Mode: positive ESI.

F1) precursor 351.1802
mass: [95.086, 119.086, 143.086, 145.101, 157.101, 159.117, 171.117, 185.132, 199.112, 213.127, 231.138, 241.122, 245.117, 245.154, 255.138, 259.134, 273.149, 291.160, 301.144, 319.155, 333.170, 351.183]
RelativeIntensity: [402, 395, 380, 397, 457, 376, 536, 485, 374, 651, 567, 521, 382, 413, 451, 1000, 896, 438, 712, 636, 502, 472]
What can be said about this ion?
Likely formula C19H26O6 ([M+H]+, ion C19H27O6+). Observed at 511 s.
Peak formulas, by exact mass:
95.086 = C7H11+
119.086 = C9H11+
143.086 = C11H11+
145.101 = C11H13+
157.101 = C12H13+ (C7H14O6 lost)
159.117 = C12H15+ (C7H12O6 lost)
171.117 = C13H15+ (C6H12O6 lost)
185.132 = C14H17+ (C5H10O6 lost)
199.112 = C14H15O+ (C5H12O5 lost)
213.127 = C15H17O+ (C4H10O5 lost)
231.138 = C15H19O2+ (C4H8O4 lost)
241.122 = C16H17O2+ (C3H10O4 lost)
245.117 = C15H17O3+ (C4H10O3 lost)
245.154 = C16H21O2+ (C3H6O4 lost)
255.138 = C17H19O2+ (C2H8O4 lost)
259.134 = C16H19O3+ (C3H8O3 lost)
273.149 = C17H21O3+ (C2H6O3 lost)
291.160 = C17H23O4+ (C2H4O2 lost)
301.144 = C18H21O4+ (CH6O2 lost)
319.155 = C18H23O5+ (CH4O lost)
333.170 = C19H25O5+ (H2O lost)
351.183 = C19H27O6+ precursor

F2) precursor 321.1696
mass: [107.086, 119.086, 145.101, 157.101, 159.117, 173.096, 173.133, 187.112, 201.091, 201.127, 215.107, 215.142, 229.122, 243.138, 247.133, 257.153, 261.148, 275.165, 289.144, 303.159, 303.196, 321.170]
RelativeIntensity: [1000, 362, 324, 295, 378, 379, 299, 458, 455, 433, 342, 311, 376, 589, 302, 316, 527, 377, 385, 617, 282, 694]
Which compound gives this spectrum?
Likely formula C18H24O5 ([M+H]+, ion C18H25O5+). Observed at 512 s.
Peak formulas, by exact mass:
107.086 = C8H11+
119.086 = C9H11+
145.101 = C11H13+ (C7H12O5 lost)
157.101 = C12H13+ (C6H12O5 lost)
159.117 = C12H15+ (C6H10O5 lost)
173.096 = C12H13O+ (C6H12O4 lost)
173.133 = C13H17+ (C5H8O5 lost)
187.112 = C13H15O+ (C5H10O4 lost)
201.091 = C13H13O2+ (C5H12O3 lost)
201.127 = C14H17O+ (C4H8O4 lost)
215.107 = C14H15O2+ (C4H10O3 lost)
229.122 = C15H17O2+ (C3H8O3 lost)
243.138 = C16H19O2+ (C2H6O3 lost)
247.133 = C15H19O3+ (C3H6O2 lost)
261.148 = C16H21O3+ (C2H4O2 lost)
275.165 = C17H23O3+ (CH2O2 lost)
289.144 = C17H21O4+ (CH4O lost)
303.159 = C18H23O4+ (H2O lost)
321.170 = C18H25O5+ precursor

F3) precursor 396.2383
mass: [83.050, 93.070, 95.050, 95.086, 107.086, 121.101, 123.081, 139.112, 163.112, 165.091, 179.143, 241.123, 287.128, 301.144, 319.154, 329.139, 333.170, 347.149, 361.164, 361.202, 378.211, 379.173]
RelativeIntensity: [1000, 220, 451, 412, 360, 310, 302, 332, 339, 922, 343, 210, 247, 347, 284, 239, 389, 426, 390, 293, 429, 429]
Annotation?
Ion formula C21H34NO6+; adduct and structure open. Observed at 493 s.
Peak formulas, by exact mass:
83.050 = C5H7O+
93.070 = C7H9+
95.050 = C6H7O+
95.086 = C7H11+
107.086 = C8H11+
121.101 = C9H13+
123.081 = C8H11O+
139.112 = C9H15O+
163.112 = C11H15O+
165.091 = C10H13O2+
179.143 = C12H19O+
301.144 = C18H21O4+ (C3H13NO2 lost)
319.154 = C18H23O5+ (C3H11NO lost)
333.170 = C19H25O5+ (C2H9NO lost)
361.202 = C21H29O5+ (H2O + NH3 lost)

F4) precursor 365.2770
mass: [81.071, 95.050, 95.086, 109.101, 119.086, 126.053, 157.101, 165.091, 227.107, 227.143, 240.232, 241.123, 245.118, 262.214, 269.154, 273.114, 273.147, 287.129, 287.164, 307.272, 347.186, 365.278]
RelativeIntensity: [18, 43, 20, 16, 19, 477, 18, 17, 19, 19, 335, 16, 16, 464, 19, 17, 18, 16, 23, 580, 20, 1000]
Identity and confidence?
Lauramidopropyl betaine, CCCCCCCCCCCC(=O)NCCC[N+](C)(C)CC(=O)[O-] or a close isomer (C19H38N2O3, [M+Na]+). Class: Carboxylic acids and derivatives. Observed at 514 s.
Peak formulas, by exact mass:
95.050 = C6H7O+
126.053 = C4H9NNaO2+
240.232 = C15H30NO+ (C4H8NNaO2 lost)
262.214 = C15H29NNaO+ (C4H9NO2 lost)
307.272 = C17H36N2NaO+ (C2H2O2 lost)
365.278 = C19H38N2NaO3+ precursor
Possible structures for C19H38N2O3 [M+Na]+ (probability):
Lauramidopropyl betaine, CCCCCCCCCCCC(=O)NCCC[N+](C)(C)CC(=O)[O-]: 0.91
none of these: 0.09

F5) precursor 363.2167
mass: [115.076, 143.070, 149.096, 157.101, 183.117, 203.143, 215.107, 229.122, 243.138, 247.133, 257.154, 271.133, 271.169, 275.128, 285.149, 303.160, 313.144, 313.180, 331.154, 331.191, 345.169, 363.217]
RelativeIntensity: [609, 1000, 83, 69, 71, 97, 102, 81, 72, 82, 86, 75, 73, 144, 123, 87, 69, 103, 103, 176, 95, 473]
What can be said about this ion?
Ion formula C21H31O5+; adduct and structure open. Observed at 511 s.
Peak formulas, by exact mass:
115.076 = C6H11O2+
143.070 = C7H11O3+
149.096 = C10H13O+
157.101 = C12H13+
183.117 = C14H15+ (C7H16O5 lost)
203.143 = C14H19O+ (C7H12O4 lost)
215.107 = C14H15O2+ (C7H16O3 lost)
229.122 = C15H17O2+ (C6H14O3 lost)
243.138 = C16H19O2+ (C5H12O3 lost)
247.133 = C15H19O3+ (C6H12O2 lost)
257.154 = C17H21O2+ (C4H10O3 lost)
271.169 = C18H23O2+ (C3H8O3 lost)
275.128 = C16H19O4+ (C5H12O lost)
285.149 = C18H21O3+ (C3H10O2 lost)
303.160 = C18H23O4+ (C3H8O lost)
313.180 = C20H25O3+ (CH6O2 lost)
331.191 = C20H27O4+ (CH4O lost)
363.217 = C21H31O5+ precursor

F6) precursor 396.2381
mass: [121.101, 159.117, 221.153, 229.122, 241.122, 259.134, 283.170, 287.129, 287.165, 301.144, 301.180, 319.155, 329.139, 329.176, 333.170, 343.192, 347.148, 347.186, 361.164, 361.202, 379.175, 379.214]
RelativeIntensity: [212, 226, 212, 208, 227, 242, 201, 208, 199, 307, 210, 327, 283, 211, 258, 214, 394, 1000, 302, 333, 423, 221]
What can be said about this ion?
Likely formula C21H30O6 ([M+NH4]+, ion C21H34NO6+). Observed at 517 s.
Peak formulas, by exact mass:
121.101 = C9H13+
159.117 = C12H15+
283.170 = C19H23O2+ (C2H11NO4 lost)
287.165 = C18H23O3+ (C3H11NO3 lost)
301.144 = C18H21O4+ (C3H13NO2 lost)
301.180 = C19H25O3+ (C2H9NO3 lost)
319.155 = C18H23O5+ (C3H11NO lost)
329.176 = C20H25O4+ (CH9NO2 lost)
333.170 = C19H25O5+ (C2H9NO lost)
343.192 = C21H27O4+ (2 H2O + NH3 lost)
347.186 = C20H27O5+ (CH7NO lost)
361.202 = C21H29O5+ (H2O + NH3 lost)
379.214 = C21H31O6+ (NH3 lost)

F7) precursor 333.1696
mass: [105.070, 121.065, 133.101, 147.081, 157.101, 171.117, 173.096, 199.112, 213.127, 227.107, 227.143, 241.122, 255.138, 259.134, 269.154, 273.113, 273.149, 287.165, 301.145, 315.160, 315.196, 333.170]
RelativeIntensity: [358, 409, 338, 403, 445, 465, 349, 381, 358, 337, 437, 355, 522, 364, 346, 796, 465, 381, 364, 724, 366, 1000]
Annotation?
Ion formula C19H25O5+; adduct and structure open. Observed at 512 s.
Peak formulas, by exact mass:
105.070 = C8H9+
121.065 = C8H9O+
133.101 = C10H13+
147.081 = C10H11O+ (C9H14O4 lost)
157.101 = C12H13+ (C7H12O5 lost)
171.117 = C13H15+ (C6H10O5 lost)
173.096 = C12H13O+ (C7H12O4 lost)
199.112 = C14H15O+ (C5H10O4 lost)
213.127 = C15H17O+ (C4H8O4 lost)
227.107 = C15H15O2+ (C4H10O3 lost)
227.143 = C16H19O+ (C3H6O4 lost)
255.138 = C17H19O2+ (C2H6O3 lost)
259.134 = C16H19O3+ (C3H6O2 lost)
269.154 = C18H21O2+ (CH2O2 + H2O lost)
273.113 = C16H17O4+ (C3H8O lost)
273.149 = C17H21O3+ (C2H4O2 lost)
287.165 = C18H23O3+ (CH2O2 lost)
301.145 = C18H21O4+ (CH4O lost)
315.160 = C19H23O4+ (H2O lost)
333.170 = C19H25O5+ precursor

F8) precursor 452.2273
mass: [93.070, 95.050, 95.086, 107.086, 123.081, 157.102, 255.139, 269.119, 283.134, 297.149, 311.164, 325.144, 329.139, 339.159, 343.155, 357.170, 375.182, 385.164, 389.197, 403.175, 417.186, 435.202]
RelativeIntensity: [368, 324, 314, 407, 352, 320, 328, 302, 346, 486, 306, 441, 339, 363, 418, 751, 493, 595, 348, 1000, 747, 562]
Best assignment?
Likely formula C23H30O8 ([M+NH4]+, ion C23H34NO8+). Observed at 522 s.
Peak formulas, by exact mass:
93.070 = C7H9+
95.050 = C6H7O+
95.086 = C7H11+
107.086 = C8H11+
123.081 = C8H11O+
157.102 = C12H13+
255.139 = C17H19O2+ (C6H15NO6 lost)
311.164 = C20H23O3+ (C3H11NO5 lost)
325.144 = C20H21O4+ (C3H13NO4 lost)
343.155 = C20H23O5+ (C3H11NO3 lost)
357.170 = C21H25O5+ (C2H9NO3 lost)
375.182 = C21H27O6+ (C2H7NO2 lost)
389.197 = C22H29O6+ (CH5NO2 lost)
403.175 = C22H27O7+ (CH7NO lost)
435.202 = C23H31O8+ (NH3 lost)

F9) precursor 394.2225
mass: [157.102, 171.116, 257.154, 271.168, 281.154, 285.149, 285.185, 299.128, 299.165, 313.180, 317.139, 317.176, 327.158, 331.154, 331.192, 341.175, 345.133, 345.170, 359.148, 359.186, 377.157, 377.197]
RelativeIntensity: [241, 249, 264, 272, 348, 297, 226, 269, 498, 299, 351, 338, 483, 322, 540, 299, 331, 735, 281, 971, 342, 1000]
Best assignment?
Likely formula C21H28O6 ([M+NH4]+, ion C21H32NO6+). Observed at 509 s.
Peak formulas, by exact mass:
157.102 = C12H13+
171.116 = C13H15+
257.154 = C17H21O2+ (C4H11NO4 lost)
281.154 = C19H21O2+ (C2H11NO4 lost)
285.149 = C18H21O3+ (C3H11NO3 lost)
285.185 = C19H25O2+ (C2H7NO4 lost)
299.128 = C18H19O4+ (C3H13NO2 lost)
299.165 = C19H23O3+ (C2H9NO3 lost)
313.180 = C20H25O3+ (CH7NO3 lost)
317.139 = C18H21O5+ (C3H11NO lost)
317.176 = C19H25O4+ (C2H7NO2 lost)
331.192 = C20H27O4+ (CH5NO2 lost)
341.175 = C21H25O4+ (2 H2O + NH3 lost)
345.170 = C20H25O5+ (CH7NO lost)
359.186 = C21H27O5+ (H2O + NH3 lost)
377.197 = C21H29O6+ (NH3 lost)

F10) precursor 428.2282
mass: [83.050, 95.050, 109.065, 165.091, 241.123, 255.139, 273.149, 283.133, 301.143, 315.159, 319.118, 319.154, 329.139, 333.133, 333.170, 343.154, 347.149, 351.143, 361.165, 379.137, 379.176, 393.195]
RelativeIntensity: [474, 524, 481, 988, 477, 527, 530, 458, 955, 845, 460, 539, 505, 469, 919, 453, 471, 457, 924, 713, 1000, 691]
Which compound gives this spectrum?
Likely formula C21H30O8 ([M+NH4]+, ion C21H34NO8+). Observed at 495 s.
Peak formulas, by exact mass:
83.050 = C5H7O+
95.050 = C6H7O+
109.065 = C7H9O+
165.091 = C10H13O2+
283.133 = C18H19O3+ (C3H15NO5 lost)
301.143 = C18H21O4+ (C3H13NO4 lost)
315.159 = C19H23O4+ (C2H11NO4 lost)
319.154 = C18H23O5+ (C3H11NO3 lost)
329.139 = C19H21O5+ (C2H13NO3 lost)
333.133 = C18H21O6+ (C3H13NO2 lost)
333.170 = C19H25O5+ (C2H9NO3 lost)
347.149 = C19H23O6+ (C2H11NO2 lost)
361.165 = C20H25O6+ (CH9NO2 lost)
379.176 = C20H27O7+ (CH7NO lost)

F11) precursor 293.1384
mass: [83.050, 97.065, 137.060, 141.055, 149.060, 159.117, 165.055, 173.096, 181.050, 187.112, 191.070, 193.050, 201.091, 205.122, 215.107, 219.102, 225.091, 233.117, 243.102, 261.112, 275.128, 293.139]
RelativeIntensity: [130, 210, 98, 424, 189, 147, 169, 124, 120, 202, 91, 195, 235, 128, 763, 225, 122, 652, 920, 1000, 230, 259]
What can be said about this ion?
Ion formula C16H21O5+; adduct and structure open. Observed at 492 s.
Peak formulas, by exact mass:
83.050 = C5H7O+
97.065 = C6H9O+ (C10H12O4 lost)
137.060 = C8H9O2+ (C8H12O3 lost)
141.055 = C7H9O3+ (C9H12O2 lost)
149.060 = C9H9O2+ (C7H12O3 lost)
159.117 = C12H15+ (C4H6O5 lost)
165.055 = C9H9O3+ (C7H12O2 lost)
173.096 = C12H13O+ (C4H8O4 lost)
181.050 = C9H9O4+ (C7H12O lost)
187.112 = C13H15O+ (C3H6O4 lost)
191.070 = C11H11O3+ (C5H10O2 lost)
193.050 = C10H9O4+ (C6H12O lost)
201.091 = C13H13O2+ (C3H8O3 lost)
205.122 = C13H17O2+ (C3H4O3 lost)
215.107 = C14H15O2+ (C2H6O3 lost)
219.102 = C13H15O3+ (C3H6O2 lost)
225.091 = C15H13O2+ (CH8O3 lost)
233.117 = C14H17O3+ (C2H4O2 lost)
243.102 = C15H15O3+ (CH6O2 lost)
261.112 = C15H17O4+ (CH4O lost)
275.128 = C16H19O4+ (H2O lost)
293.139 = C16H21O5+ precursor

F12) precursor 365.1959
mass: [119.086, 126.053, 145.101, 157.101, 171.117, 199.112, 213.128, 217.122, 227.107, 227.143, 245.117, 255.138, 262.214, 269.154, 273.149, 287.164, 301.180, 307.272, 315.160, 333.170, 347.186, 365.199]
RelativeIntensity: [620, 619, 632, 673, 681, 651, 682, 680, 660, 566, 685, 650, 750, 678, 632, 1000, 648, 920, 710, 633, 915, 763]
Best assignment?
Likely formula C20H28O6 ([M+H]+, ion C20H29O6+). Observed at 517 s.
Peak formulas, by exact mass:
119.086 = C9H11+
145.101 = C11H13+
157.101 = C12H13+
171.117 = C13H15+ (C7H14O6 lost)
199.112 = C14H15O+ (C6H14O5 lost)
213.128 = C15H17O+ (C5H12O5 lost)
217.122 = C14H17O2+ (C6H12O4 lost)
255.138 = C17H19O2+ (C3H10O4 lost)
269.154 = C18H21O2+ (C2H8O4 lost)
273.149 = C17H21O3+ (C3H8O3 lost)
287.164 = C18H23O3+ (C2H6O3 lost)
301.180 = C19H25O3+ (CH2O2 + H2O lost)
315.160 = C19H23O4+ (CH6O2 lost)
333.170 = C19H25O5+ (CH4O lost)
347.186 = C20H27O5+ (H2O lost)
365.199 = C20H29O6+ precursor

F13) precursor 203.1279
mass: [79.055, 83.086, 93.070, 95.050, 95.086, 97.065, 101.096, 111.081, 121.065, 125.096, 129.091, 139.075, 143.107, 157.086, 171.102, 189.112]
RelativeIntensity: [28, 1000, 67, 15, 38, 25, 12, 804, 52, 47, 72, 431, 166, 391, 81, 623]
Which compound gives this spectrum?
Likely formula C10H18O4 ([M+H]+, ion C10H19O4+). Class: Fatty Acyls. Observed at 491 s.
Peak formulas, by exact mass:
83.086 = C6H11+ (C4H8O4 lost)
93.070 = C7H9+ (C3H10O4 lost)
111.081 = C7H11O+ (C3H8O3 lost)
121.065 = C8H9O+ (C2H10O3 lost)
125.096 = C8H13O+ (C2H6O3 lost)
129.091 = C7H13O2+ (C3H6O2 lost)
139.075 = C8H11O2+ (C2H8O2 lost)
143.107 = C8H15O2+ (C2H4O2 lost)
157.086 = C8H13O3+ (C2H6O lost)
171.102 = C9H15O3+ (CH4O lost)
189.112 = C9H17O4+ (CH2 lost)
Possible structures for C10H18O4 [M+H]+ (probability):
8-ethoxy-8-oxooctanoic acid, CCOC(=O)CCCCCCC(=O)O: 0.18
Dimethyl suberate, COC(=O)CCCCCCC(=O)OC: 0.13
Sebacic acid, O=C(O)CCCCCCCCC(=O)O: 0.09
COC(=O)CCCCCCCC(=O)O: 0.08
none of these: 0.52

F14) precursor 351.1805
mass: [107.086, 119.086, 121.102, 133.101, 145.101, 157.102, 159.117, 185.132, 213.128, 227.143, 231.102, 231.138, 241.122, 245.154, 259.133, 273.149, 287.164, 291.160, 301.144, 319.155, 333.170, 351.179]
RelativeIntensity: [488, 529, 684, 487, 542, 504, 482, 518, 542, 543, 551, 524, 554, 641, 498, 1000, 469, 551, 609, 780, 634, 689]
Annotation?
Not annotated. Observed at 505 s.

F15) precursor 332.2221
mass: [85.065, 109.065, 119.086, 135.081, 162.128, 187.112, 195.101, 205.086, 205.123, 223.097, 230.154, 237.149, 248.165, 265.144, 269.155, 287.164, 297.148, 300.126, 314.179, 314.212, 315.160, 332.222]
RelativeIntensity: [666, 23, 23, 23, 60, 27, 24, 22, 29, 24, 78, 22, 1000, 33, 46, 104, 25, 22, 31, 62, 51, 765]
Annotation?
Ion formula C20H30NO3+; adduct and structure open. Observed at 509 s.
Peak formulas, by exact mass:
85.065 = C5H9O+
162.128 = C11H16N+ (C9H14O3 lost)
230.154 = C15H20NO+ (C5H10O2 lost)
248.165 = C15H22NO2+ (C5H8O lost)
269.155 = C18H21O2+ (C2H9NO lost)
287.164 = C18H23O3+ (C2H7N lost)
314.212 = C20H28NO2+ (H2O lost)
332.222 = C20H30NO3+ precursor

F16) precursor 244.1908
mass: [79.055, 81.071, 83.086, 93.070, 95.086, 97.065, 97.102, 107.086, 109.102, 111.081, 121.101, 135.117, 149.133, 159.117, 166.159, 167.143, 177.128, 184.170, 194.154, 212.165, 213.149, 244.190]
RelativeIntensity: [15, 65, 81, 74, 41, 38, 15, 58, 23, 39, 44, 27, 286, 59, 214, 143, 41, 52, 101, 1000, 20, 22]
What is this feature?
Likely formula C13H25NO3 ([M+H]+, ion C13H26NO3+). Observed at 499 s.
Peak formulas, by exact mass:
81.071 = C6H9+ (C7H17NO3 lost)
83.086 = C6H11+ (C7H15NO3 lost)
93.070 = C7H9+ (C6H17NO3 lost)
95.086 = C7H11+ (C6H15NO3 lost)
107.086 = C8H11+ (C5H15NO3 lost)
121.101 = C9H13+ (C4H13NO3 lost)
149.133 = C11H17+ (C2H9NO3 lost)
159.117 = C12H15+ (CH11NO3 lost)
166.159 = C11H20N+ (C2H6O3 lost)
167.143 = C11H19O+ (C2H7NO2 lost)
177.128 = C12H17O+ (CH9NO2 lost)
184.170 = C11H22NO+ (C2H4O2 lost)
194.154 = C12H20NO+ (CH6O2 lost)
212.165 = C12H22NO2+ (CH4O lost)
244.190 = C13H26NO3+ precursor

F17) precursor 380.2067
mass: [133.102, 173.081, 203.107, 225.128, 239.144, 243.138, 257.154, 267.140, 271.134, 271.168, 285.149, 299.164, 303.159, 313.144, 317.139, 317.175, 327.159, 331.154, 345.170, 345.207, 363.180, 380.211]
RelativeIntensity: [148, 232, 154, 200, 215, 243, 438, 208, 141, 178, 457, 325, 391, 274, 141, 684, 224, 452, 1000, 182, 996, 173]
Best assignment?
Likely formula C20H26O6 ([M+NH4]+, ion C20H30NO6+). Observed at 494 s.
Peak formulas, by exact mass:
133.102 = C10H13+
173.081 = C8H13O4+
203.107 = C13H15O2+ (C7H15NO4 lost)
239.144 = C17H19O+ (C3H11NO5 lost)
243.138 = C16H19O2+ (C4H11NO4 lost)
257.154 = C17H21O2+ (C3H9NO4 lost)
271.134 = C17H19O3+ (C3H11NO3 lost)
285.149 = C18H21O3+ (C2H9NO3 lost)
299.164 = C19H23O3+ (CH7NO3 lost)
303.159 = C18H23O4+ (C2H7NO2 lost)
313.144 = C19H21O4+ (CH9NO2 lost)
317.139 = C18H21O5+ (C2H9NO lost)
317.175 = C19H25O4+ (CH5NO2 lost)
327.159 = C20H23O4+ (2 H2O + NH3 lost)
331.154 = C19H23O5+ (CH7NO lost)
345.170 = C20H25O5+ (H2O + NH3 lost)
363.180 = C20H27O6+ (NH3 lost)
380.211 = C20H30NO6+ precursor

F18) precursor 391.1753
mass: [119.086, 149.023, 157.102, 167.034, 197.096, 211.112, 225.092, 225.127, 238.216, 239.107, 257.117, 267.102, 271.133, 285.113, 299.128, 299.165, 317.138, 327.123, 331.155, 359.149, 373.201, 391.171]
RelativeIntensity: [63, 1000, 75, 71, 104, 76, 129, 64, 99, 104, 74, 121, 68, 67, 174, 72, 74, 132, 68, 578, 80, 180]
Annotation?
Ion formula C21H27O7+; adduct and structure open. Observed at 512 s.
Peak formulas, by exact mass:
119.086 = C9H11+
149.023 = C8H5O3+
157.102 = C12H13+
167.034 = C8H7O4+
197.096 = C14H13O+ (C7H14O6 lost)
211.112 = C15H15O+ (C6H12O6 lost)
225.092 = C15H13O2+ (C6H14O5 lost)
225.127 = C16H17O+ (C5H10O6 lost)
239.107 = C16H15O2+ (C5H12O5 lost)
257.117 = C16H17O3+ (C5H10O4 lost)
271.133 = C17H19O3+ (C4H8O4 lost)
285.113 = C17H17O4+ (C4H10O3 lost)
299.128 = C18H19O4+ (C3H8O3 lost)
299.165 = C19H23O3+ (C2H4O4 lost)
327.123 = C19H19O5+ (C2H8O2 lost)
331.155 = C19H23O5+ (C2H4O2 lost)
359.149 = C20H23O6+ (CH4O lost)

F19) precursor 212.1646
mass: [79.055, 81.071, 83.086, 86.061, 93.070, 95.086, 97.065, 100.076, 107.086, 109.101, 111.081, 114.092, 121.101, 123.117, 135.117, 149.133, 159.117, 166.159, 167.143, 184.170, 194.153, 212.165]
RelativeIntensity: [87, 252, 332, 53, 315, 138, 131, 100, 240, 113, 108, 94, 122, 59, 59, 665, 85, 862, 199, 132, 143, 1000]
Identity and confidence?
Ion formula C12H22NO2+; adduct and structure open. Co-elutes with F16, which gives this ion as a fragment: possibly formed in the source. Observed at 499 s.
Peak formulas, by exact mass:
79.055 = C6H7+ (C6H15NO2 lost)
81.071 = C6H9+ (C6H13NO2 lost)
83.086 = C6H11+ (C6H11NO2 lost)
86.061 = C4H8NO+ (C8H14O lost)
93.070 = C7H9+ (C5H13NO2 lost)
95.086 = C7H11+ (C5H11NO2 lost)
97.065 = C6H9O+ (C6H13NO lost)
100.076 = C5H10NO+ (C7H12O lost)
107.086 = C8H11+ (C4H11NO2 lost)
109.101 = C8H13+ (C4H9NO2 lost)
111.081 = C7H11O+ (C5H11NO lost)
114.092 = C6H12NO+ (C6H10O lost)
121.101 = C9H13+ (C3H9NO2 lost)
123.117 = C9H15+ (C3H7NO2 lost)
135.117 = C10H15+ (C2H7NO2 lost)
149.133 = C11H17+ (CH5NO2 lost)
159.117 = C12H15+ (2 H2O + NH3 lost)
166.159 = C11H20N+ (CH2O2 lost)
167.143 = C11H19O+ (CH3NO lost)
184.170 = C11H22NO+ (CO lost)
212.165 = C12H22NO2+ precursor

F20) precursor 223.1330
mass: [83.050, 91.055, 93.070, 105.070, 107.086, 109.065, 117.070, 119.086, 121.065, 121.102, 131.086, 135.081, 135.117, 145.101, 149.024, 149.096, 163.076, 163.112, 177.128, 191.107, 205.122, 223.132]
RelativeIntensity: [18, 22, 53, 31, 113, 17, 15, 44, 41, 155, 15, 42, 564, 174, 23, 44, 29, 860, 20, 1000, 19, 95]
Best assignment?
Ion formula C13H19O3+; adduct and structure open. Observed at 507 s.
Peak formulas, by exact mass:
93.070 = C7H9+ (C6H10O3 lost)
107.086 = C8H11+ (C5H8O3 lost)
119.086 = C9H11+ (C4H8O3 lost)
121.065 = C8H9O+ (C5H10O2 lost)
121.102 = C9H13+ (C4H6O3 lost)
135.081 = C9H11O+ (C4H8O2 lost)
135.117 = C10H15+ (C3H4O3 lost)
145.101 = C11H13+ (C2H6O3 lost)
149.096 = C10H13O+ (C3H6O2 lost)
163.112 = C11H15O+ (C2H4O2 lost)
191.107 = C12H15O2+ (CH4O lost)
223.132 = C13H19O3+ precursor

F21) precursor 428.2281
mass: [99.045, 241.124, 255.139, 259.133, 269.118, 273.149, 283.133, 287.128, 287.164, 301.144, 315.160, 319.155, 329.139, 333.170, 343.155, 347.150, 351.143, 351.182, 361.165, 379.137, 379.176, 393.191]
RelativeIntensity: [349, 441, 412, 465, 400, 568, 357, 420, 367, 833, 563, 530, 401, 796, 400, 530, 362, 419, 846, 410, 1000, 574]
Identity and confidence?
Likely formula C21H30O8 ([M+NH4]+, ion C21H34NO8+). Observed at 517 s.
Peak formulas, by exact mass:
99.045 = C5H7O2+
283.133 = C18H19O3+ (C3H15NO5 lost)
287.164 = C18H23O3+ (C3H11NO5 lost)
301.144 = C18H21O4+ (C3H13NO4 lost)
315.160 = C19H23O4+ (C2H11NO4 lost)
319.155 = C18H23O5+ (C3H11NO3 lost)
329.139 = C19H21O5+ (C2H13NO3 lost)
333.170 = C19H25O5+ (C2H9NO3 lost)
343.155 = C20H23O5+ (CH11NO3 lost)
347.150 = C19H23O6+ (C2H11NO2 lost)
351.182 = C19H27O6+ (C2H7NO2 lost)
361.165 = C20H25O6+ (CH9NO2 lost)
379.176 = C20H27O7+ (CH7NO lost)
393.191 = C21H29O7+ (H2O + NH3 lost)

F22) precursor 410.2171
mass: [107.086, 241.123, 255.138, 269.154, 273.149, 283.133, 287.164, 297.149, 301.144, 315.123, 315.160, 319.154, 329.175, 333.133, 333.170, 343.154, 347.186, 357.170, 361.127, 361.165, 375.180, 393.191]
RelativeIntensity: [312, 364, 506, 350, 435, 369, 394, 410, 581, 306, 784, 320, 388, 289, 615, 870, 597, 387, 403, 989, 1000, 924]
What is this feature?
Likely formula C21H28O7 ([M+NH4]+, ion C21H32NO7+). Observed at 503 s.
Peak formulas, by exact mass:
107.086 = C8H11+
269.154 = C18H21O2+ (C3H11NO5 lost)
273.149 = C17H21O3+ (C4H11NO4 lost)
283.133 = C18H19O3+ (C3H13NO4 lost)
287.164 = C18H23O3+ (C3H9NO4 lost)
297.149 = C19H21O3+ (C2H11NO4 lost)
301.144 = C18H21O4+ (C3H11NO3 lost)
315.123 = C18H19O5+ (C3H13NO2 lost)
315.160 = C19H23O4+ (C2H9NO3 lost)
319.154 = C18H23O5+ (C3H9NO2 lost)
329.175 = C20H25O4+ (CH7NO3 lost)
333.170 = C19H25O5+ (C2H7NO2 lost)
343.154 = C20H23O5+ (CH9NO2 lost)
347.186 = C20H27O5+ (CH5NO2 lost)
357.170 = C21H25O5+ (2 H2O + NH3 lost)
361.165 = C20H25O6+ (CH7NO lost)
375.180 = C21H27O6+ (H2O + NH3 lost)
393.191 = C21H29O7+ (NH3 lost)

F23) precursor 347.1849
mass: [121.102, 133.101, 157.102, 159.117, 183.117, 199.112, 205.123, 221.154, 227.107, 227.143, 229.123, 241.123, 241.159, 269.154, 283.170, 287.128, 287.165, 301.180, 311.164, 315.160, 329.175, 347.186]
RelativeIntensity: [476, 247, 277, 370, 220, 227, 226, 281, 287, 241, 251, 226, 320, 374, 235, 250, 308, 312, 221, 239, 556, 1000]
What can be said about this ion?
Ion formula C20H27O5+; adduct and structure open. Observed at 516 s.
Peak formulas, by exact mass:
121.102 = C9H13+
133.101 = C10H13+
157.102 = C12H13+ (C8H14O5 lost)
159.117 = C12H15+ (C8H12O5 lost)
183.117 = C14H15+ (C6H12O5 lost)
199.112 = C14H15O+ (C6H12O4 lost)
205.123 = C13H17O2+ (C7H10O3 lost)
221.154 = C14H21O2+ (C6H6O3 lost)
227.107 = C15H15O2+ (C5H12O3 lost)
227.143 = C16H19O+ (C4H8O4 lost)
229.123 = C15H17O2+ (C5H10O3 lost)
241.123 = C16H17O2+ (C4H10O3 lost)
241.159 = C17H21O+ (C3H6O4 lost)
269.154 = C18H21O2+ (C2H6O3 lost)
283.170 = C19H23O2+ (CH2O2 + H2O lost)
287.128 = C17H19O4+ (C3H8O lost)
287.165 = C18H23O3+ (C2H4O2 lost)
301.180 = C19H25O3+ (CH2O2 lost)
311.164 = C20H23O3+ (2 H2O lost)
315.160 = C19H23O4+ (CH4O lost)
329.175 = C20H25O4+ (H2O lost)
347.186 = C20H27O5+ precursor

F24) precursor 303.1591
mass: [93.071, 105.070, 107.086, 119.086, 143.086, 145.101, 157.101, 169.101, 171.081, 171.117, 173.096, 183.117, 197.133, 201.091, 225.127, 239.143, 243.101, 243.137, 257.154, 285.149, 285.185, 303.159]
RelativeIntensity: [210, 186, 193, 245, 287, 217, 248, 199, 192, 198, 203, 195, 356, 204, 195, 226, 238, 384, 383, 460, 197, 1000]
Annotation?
Ion formula C18H23O4+; adduct and structure open. Observed at 521 s.
Peak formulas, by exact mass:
93.071 = C7H9+
105.070 = C8H9+ (C10H14O4 lost)
107.086 = C8H11+ (C10H12O4 lost)
119.086 = C9H11+ (C9H12O4 lost)
143.086 = C11H11+ (C7H12O4 lost)
145.101 = C11H13+ (C7H10O4 lost)
157.101 = C12H13+ (C6H10O4 lost)
169.101 = C13H13+ (C5H10O4 lost)
171.081 = C12H11O+ (C6H12O3 lost)
171.117 = C13H15+ (C5H8O4 lost)
173.096 = C12H13O+ (C6H10O3 lost)
183.117 = C14H15+ (C4H8O4 lost)
197.133 = C15H17+ (C3H6O4 lost)
201.091 = C13H13O2+ (C5H10O2 lost)
225.127 = C16H17O+ (C2H6O3 lost)
239.143 = C17H19O+ (CH2O2 + H2O lost)
257.154 = C17H21O2+ (CH2O2 lost)
285.149 = C18H21O3+ (H2O lost)
303.159 = C18H23O4+ precursor

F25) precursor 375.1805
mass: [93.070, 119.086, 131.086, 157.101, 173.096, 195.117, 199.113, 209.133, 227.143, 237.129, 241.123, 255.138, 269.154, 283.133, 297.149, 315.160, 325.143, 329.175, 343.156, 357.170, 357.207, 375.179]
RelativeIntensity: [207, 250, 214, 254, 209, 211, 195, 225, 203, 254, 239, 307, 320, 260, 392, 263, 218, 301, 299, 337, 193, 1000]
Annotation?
Not annotated. Observed at 521 s.

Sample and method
Source given for the study: environmental samples
Mass spectrometer: Q Exactive
Preparation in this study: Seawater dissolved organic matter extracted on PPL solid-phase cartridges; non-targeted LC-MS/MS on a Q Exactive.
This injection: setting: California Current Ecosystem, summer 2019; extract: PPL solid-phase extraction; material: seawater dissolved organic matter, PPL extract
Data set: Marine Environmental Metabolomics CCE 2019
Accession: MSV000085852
